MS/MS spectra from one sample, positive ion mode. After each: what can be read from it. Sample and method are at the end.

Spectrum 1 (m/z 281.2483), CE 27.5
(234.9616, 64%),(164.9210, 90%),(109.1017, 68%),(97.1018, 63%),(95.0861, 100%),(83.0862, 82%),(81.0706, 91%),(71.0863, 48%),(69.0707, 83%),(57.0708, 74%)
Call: Ion formula C18H33O2+; adduct and structure open. (p = 1.00). Retention 33.1 min.
Fragment ions: 57.0708: C4H9+; 69.0707: C5H9+; 71.0863: C5H11+; 81.0706: C6H9+; 83.0862: C6H11+; 95.0861: C7H11+; 97.1018: C7H13+; 109.1017: C8H13+

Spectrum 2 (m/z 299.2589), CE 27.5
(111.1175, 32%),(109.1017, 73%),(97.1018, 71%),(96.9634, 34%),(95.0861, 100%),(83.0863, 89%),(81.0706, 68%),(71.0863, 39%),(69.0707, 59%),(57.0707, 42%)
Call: Ion formula C18H35O3+; adduct and structure open. Likely class: Fatty Acyls. (p = 1.00). Retention 33.1 min.
Fragment ions: 57.0707: C4H9+; 69.0707: C5H9+; 71.0863: C5H11+; 81.0706: C6H9+; 83.0863: C6H11+; 95.0861: C7H11+; 97.1018: C7H13+; 109.1017: C8H13+; 111.1175: C8H15+

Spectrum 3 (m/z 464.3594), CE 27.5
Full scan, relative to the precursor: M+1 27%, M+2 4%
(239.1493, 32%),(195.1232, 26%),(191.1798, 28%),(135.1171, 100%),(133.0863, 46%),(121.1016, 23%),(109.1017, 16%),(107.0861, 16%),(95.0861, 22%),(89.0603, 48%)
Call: Formula only (level 4): C24H46O7, [M+NH4]+. Retention 33.9 min.
Fragment ions: 95.0861: C7H11+; 107.0861: C8H11+; 109.1017: C8H13+; 191.1798: C14H23+; 195.1232: C8H19O5+; 239.1493: C10H23O6+

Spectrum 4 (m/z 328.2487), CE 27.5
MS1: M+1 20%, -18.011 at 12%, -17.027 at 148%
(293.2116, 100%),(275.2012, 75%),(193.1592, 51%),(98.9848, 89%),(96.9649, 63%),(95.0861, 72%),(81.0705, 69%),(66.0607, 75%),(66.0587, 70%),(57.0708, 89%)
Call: Likely formula C18H30O4 ([M+NH4]+, ion C18H34NO4+). (p = 0.95). Retention 33.6 min.
Fragment ions: 57.0708: C4H9+; 81.0705: C6H9+; 95.0861: C7H11+; 193.1592: C13H21O+; 275.2012: C18H27O2+ loss of 2 H2O + NH3; 293.2116: C18H29O3+ loss of H2O + NH3

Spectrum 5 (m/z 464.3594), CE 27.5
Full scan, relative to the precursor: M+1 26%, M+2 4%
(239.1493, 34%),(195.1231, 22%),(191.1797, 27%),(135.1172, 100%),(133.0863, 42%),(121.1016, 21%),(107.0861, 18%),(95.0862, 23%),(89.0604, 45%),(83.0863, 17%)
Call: C24H50NO7+ fits the precursor and fragments; [M+NH4]+ of C24H46O7. Structure not assigned. Retention 35.0 min.
Fragment ions: 83.0863: C6H11+; 95.0862: C7H11+; 107.0861: C8H11+; 191.1797: C14H23+; 195.1231: C8H19O5+; 239.1493: C10H23O6+

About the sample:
Species: Homo sapiens
MS platform: Thermo Q Exactive Orbitrap
Study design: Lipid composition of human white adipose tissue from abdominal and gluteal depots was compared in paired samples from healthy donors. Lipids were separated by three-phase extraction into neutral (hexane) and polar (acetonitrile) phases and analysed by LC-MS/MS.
Sample metadata: clinical group: healthy; material: adipose tissue; extract: hexane phase (neutral lipids); extraction phase: HEX; chromatography: Reversed phase; Thermo Accucore C18 (150 x 2.1mm,2.6um)
Study: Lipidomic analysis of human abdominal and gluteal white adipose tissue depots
